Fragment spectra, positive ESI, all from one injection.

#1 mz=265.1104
strong (>30%): 122.069 144.046 [C9H6NO+]
medium (5-30%): 81.044 [C4H5N2+] 123.072
weak (<5%): 113.027 126.036 126.971 138.971 145.049 154.966 182.961 190.987 200.971 218.982
Interpretation: C12H17N4OS, seen as [M]+. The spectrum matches Thiamine, Cc1ncc(C[n+]2csc(CCO)c2C)c(=N)[nH]1 (MSI level 2). Class: Organoheterocyclic compounds > Diazines. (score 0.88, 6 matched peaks). RT = 14 s

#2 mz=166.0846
strong (>30%): 103.053 [C8H7+] 120.079 [C8H10N+]
medium (5-30%): 84.958 91.053 [C7H7+] 93.068 104.058 121.082
weak (<5%): 70.957 77.037 79.053 102.041 105.042 107.047 111.037
Interpretation: Composition C9H12NO2+; not identified further. RT = 30 s

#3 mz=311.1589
strong (>30%): 251.138 [C13H19N2O3+] 277.189 293.148 [C15H21N2O4+] 293.184
medium (5-30%): 81.044 [C4H5N2+] 83.058 105.033 [C7H5O+] 122.068 123.052 139.048 141.064 149.057 [C4H9N2O4+] 165.137 [C10H17N2+] 169.086 [C9H13O3+] 193.133 [C11H17N2O+] 207.147 211.140 233.126 235.147 [C13H19N2O2+] 247.140 247.178 252.140 259.179 265.157 [C14H21N2O3+] 265.191 275.138 [C15H19N2O3+] 277.152 294.148 294.187 295.198 309.162 311.160 [C15H23N2O5+ (precursor)]
weak (<5%): 151.122 [C9H15N2+] 181.051 191.152 205.169 [C13H21N2+]
Interpretation: Composition C15H23N2O5+; not identified further. RT = 194 s

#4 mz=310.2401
strong (>30%): 292.229 [C18H30NO2+] 310.240 [C18H32NO3+ (precursor)]
medium (5-30%): 68.050 [C4H6N+] 109.099 131.048 [C9H7O+] 137.096 [C9H13O+] 138.128 [C9H16N+] 206.082 263.082 264.194 [C16H26NO2+] 264.230 [C17H30NO+] 265.183 [C16H25O3+] 282.251 293.234
weak (<5%): 91.054 93.070 [C7H9+] 95.048 [C6H7O+] 107.049 [C7H7O+] 112.992 125.095 133.100 139.131 148.114 156.079 166.119 173.096 177.135 179.107 183.033 193.074 207.088 225.084 243.091 265.241 278.115
Interpretation: Composition C18H32NO3+; not identified further. RT = 243 s

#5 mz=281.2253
strong (>30%): 263.214 [C16H27N2O+] 281.225 [C16H29N2O2+ (precursor)]
medium (5-30%): 152.131 165.140 [C10H17N2+] 235.219 [C15H27N2+] 264.217
weak (<5%): 151.123 [C9H15N2+] 166.148 236.223
Interpretation: Likely formula C16H28N2O2 ([M+H]+, ion C16H29N2O2+). RT = 246 s

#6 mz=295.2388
strong (>30%): 277.230 [C17H29N2O+] 295.240
medium (5-30%): 166.146 179.001 249.235 [C16H29N2+] 278.232
weak (<5%): 109.076 [C6H9N2+] 121.102 123.085 125.061 126.124 152.130 153.136 155.039 160.991 163.031 163.114 165.138 179.152 [C11H19N2+] 233.202 [C15H25N2+] 237.194 261.197 [C16H25N2O+] 279.240 293.177 293.233
Interpretation: Best formula C17H30N2O2 as [M+H]+; not identified further. RT = 258 s

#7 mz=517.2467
strong (>30%): 95.048 [C6H7O+] 157.101 [C12H13+] 173.095 [C12H13O+] 185.096 [C13H13O+] 199.110 [C14H15O+] 223.111 [C16H15O+] 237.127 [C17H17O+] 245.118 [C15H17O3+] 351.199 361.182
medium (5-30%): 133.102 [C10H13+] 147.080 [C10H11O+] 159.080 [C11H11O+] 159.116 [C12H15+] 161.096 [C11H13O+] 171.082 [C12H11O+] 187.111 [C13H15O+] 197.096 [C14H13O+] 209.134 [C16H17+] 211.115 213.090 [C14H13O2+] 217.088 [C13H13O3+] 227.107 [C15H15O2+] 231.102 [C14H15O3+] 235.111 [C17H15O+] 249.124 263.144 [C19H19O+] 265.159 [C19H21O+] 275.145 [C20H19O+] 283.134 [C18H19O3+] 291.141 309.149 [C20H21O3+] 333.189 379.192 [C24H27O4+] 393.207 [C25H29O4+] 397.201 [C24H29O5+]
Interpretation: Likely formula C28H36O9 ([M+H]+, ion C28H37O9+). RT = 286 s

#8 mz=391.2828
strong (>30%): 145.099 309.256 [C23H33+] 355.262 [C24H35O2+]
medium (5-30%): 105.069 [C8H9+] 107.084 109.100 [C8H13+] 119.082 121.099 131.082 133.099 135.114 143.084 146.103 147.114 149.131 159.116 [C12H15+] 161.131 [C12H17+] 171.115 [C13H15+] 173.130 185.130 187.147 [C14H19+] 199.145 201.162 [C15H21+] 213.163 [C16H21+] 215.177 [C16H23+] 227.143 227.178 [C17H23+] 229.156 [C16H21O+] 241.191 245.152 [C16H21O2+] 259.169 [C17H23O2+] 310.259 319.239 337.252 [C24H33O+] 356.264 373.273 [C24H37O3+]
Interpretation: Neutral formula C24H38O4 ([M+H]+); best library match 12-Ketolithocholic acid, SMILES CC(CCC(=O)O)C1CCC2C3CCC4CC(O)CCC4(C)C3CC(=O)C12C. (Steroids and steroid derivatives). RT = 333 s

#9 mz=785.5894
strong (>30%): 357.276 [C24H37O2+]
medium (5-30%): 337.101 339.266 [C24H35O+] 358.280
weak (<5%): 135.115 175.147 181.120 195.135 215.177 221.151 243.208 247.165 275.196 355.261 359.284 375.284 473.236 745.355 746.366
Interpretation: Composition C48H81O8+; not identified further. Likely class: Steroids and steroid derivatives. RT = 354 s.
Chance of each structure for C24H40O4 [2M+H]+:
  30% Deoxycholic acid, CC(CCC(=O)O)C1CCC2C3CCC4CC(O)CCC4(C)C3CC(O)C12C
  13% ChenoDeoxyCholic acid, CC(CCC(=O)O)C1CCC2C3C(O)CC4CC(O)CCC4(C)C3CCC12C
  5% Hyodeoxycholic acid, CC(CCC(=O)O)C1CCC2C3CC(O)C4CC(O)CCC4(C)C3CCC12C
  4% CC(CCC(=O)O)C1CCC2C3CCC4CC(O)CCC4(C)C3C(O)CC12C
  3% 1beta,3alpha-Dihydroxy-5beta-cholan-24-oic Acid, CC(CCC(=O)O)C1CCC2C3CCC4CC(O)CC(O)C4(C)C3CCC12C
  45% something else

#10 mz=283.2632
strong (>30%): 69.069 [C5H9+] 81.069 [C6H9+] 83.085 [C6H11+] 93.069 [C7H9+] 95.084 [C7H11+] 97.063 [C6H9O+] 97.101 [C7H13+] 107.084 [C8H11+] 109.100 [C8H13+] 111.079 [C7H11O+] 121.101 [C9H13+] 135.116 [C10H15+] 149.132 [C11H17+] 163.147
medium (5-30%): 67.055 [C5H7+] 71.084 [C5H11+] 79.053 [C6H7+] 83.047 85.099 91.053 [C7H7+] 96.087 108.089 111.114 122.103 123.116 [C9H15+] 125.095 [C8H13O+] 136.119 139.112 [C9H15O+] 153.126 [C10H17O+] 167.145 177.163 181.158 [C12H21O+] 191.175 205.196 [C15H25+] 247.244 [C18H31+] 265.252 [C18H33O+]
Interpretation: Likely formula C18H34O2 ([M+H]+, ion C18H35O2+). Likely class: Fatty Acyls. RT = 424 s

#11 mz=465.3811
strong (>30%): 89.059 133.085
medium (5-30%): 71.084 [C5H11+] 85.101 [C6H13+] 90.061 99.117 [C7H15+] 134.088 165.090 [C10H13O2+] 177.110 195.122 [C8H19O5+] 239.150 [C10H23O6+] 283.174 [C12H27O7+] 296.194 450.361
weak (<5%): 83.086 107.070 109.099 113.132 121.101 125.135 127.148 [C9H19+] 151.097 [C6H15O4+] 175.095 207.051 221.137 233.066 271.270 284.175 292.223 296.259 318.206 346.243 355.215 451.364 463.288
Interpretation: Likely formula C25H52O7 ([M+H]+, ion C25H53O7+). Likely class: Organooxygen compounds. RT = 435 s.
Chance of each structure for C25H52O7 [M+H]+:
  30% CCCCCCCCCCCCCOCCOCCOCCOCCOCCOCCO
  5% CC(C)CCCCCCCCCCOCCOCCOCCOCCOCCOCCO
  65% something else

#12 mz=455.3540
strong (>30%): 95.084 [C7H11+] 245.227 [C18H29+] 269.226 [C20H29+] 325.292 [C24H37+] 439.357
medium (5-30%): 81.069 [C6H9+] 107.085 [C8H11+] 109.100 [C8H13+] 111.079 119.084 [C9H11+] 121.102 [C9H13+] 123.117 [C9H15+] 133.100 [C10H13+] 135.116 [C10H15+] 137.132 [C10H17+] 147.113 149.131 [C11H17+] 161.131 [C12H17+] 173.132 [C13H17+] 185.129 187.146 197.134 [C15H17+] 199.146 203.180 [C15H23+] 229.196 [C17H25+] 243.211 [C18H27+] 246.229 255.211 [C19H27+] 270.227 326.294 367.299 [C26H39O+] 409.347 [C29H45O+] 421.348 437.346 [C30H45O2+] 438.348 455.348 [C30H47O3+ (precursor)]
Interpretation: Composition C30H47O3+; not identified further. RT = 469 s

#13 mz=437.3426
strong (>30%): 437.343 [C30H45O2+ (precursor)]
weak (<5%): 95.085 [C7H11+] 135.115 137.132 [C10H17+] 145.097 161.130 173.132 [C13H17+] 177.160 187.148 [C14H19+] 189.163 [C14H21+] 191.178 [C14H23+] 213.133 215.179 [C16H23+] 233.191 [C16H25O+] 235.171 [C15H23O2+] 287.235 [C20H31O+] 405.351 419.342 420.337 423.360
Interpretation: Composition C30H45O2+; not identified further. RT = 530 s

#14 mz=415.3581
strong (>30%): 415.357 [C28H47O2+ (precursor)]
medium (5-30%): 81.069 [C6H9+] 95.082 107.082 109.101 [C8H13+] 121.101 [C9H13+] 135.115 137.131 [C10H17+] 145.099 147.117 [C11H15+] 157.101 [C12H13+] 159.116 [C12H15+] 161.130 175.111 [C12H15O+] 176.115 317.279 379.332 397.346 [C28H45O+]
weak (<5%): 83.085 [C6H11+] 123.113 131.083 161.096 [C11H13O+] 163.110 [C11H15O+] 163.146 173.131 [C13H17+] 177.126 187.149 [C14H19+] 199.147 [C15H19+] 203.140 213.162 [C16H21+] 215.141 253.195 271.205 [C19H27O+] 299.275 [C22H35+] 355.297 [C25H39O+] 398.346
Interpretation: Composition C28H47O2+; not identified further. Likely class: Steroids and steroid derivatives. RT = 545 s.
Chance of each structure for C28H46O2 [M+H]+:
  10% CC(C)C(C)C=CC(C)C1CCC2C3CC=C4CC(O)CCC4(C)C3CC(O)C12C
  5% 5alpha-ergosta-7,22-diene-3beta,5-diol, CC(C)C(C)C=CC(C)C1CCC2C3=CCC4(O)CC(O)CCC4(C)C3CCC21C
  4% CC(C)C(C)C=CC(C)C1CCC2C3CC(=O)C4CC(O)CCC4(C)C3CCC12C
  4% CC(C)CCCC(C)C1CCC2C3C(O)C=C4CC(=O)CC(C)C4(C)C3CCC12C
  77% something else

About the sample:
Species: Homo sapiens
Mass spectrometer: maXis
Preparation in this study: Swabs extracted in 90% ethanol; samples injected in 50% MeOH with 1 uM sulfadimethoxine; C18 reversed-phase UHPLC on a Bruker maXis Impact, positive mode MS/MS.
Clinical group: pregnant
Material: rectal swab
Method: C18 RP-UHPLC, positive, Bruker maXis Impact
Treatment: before probiotic supplement
Project: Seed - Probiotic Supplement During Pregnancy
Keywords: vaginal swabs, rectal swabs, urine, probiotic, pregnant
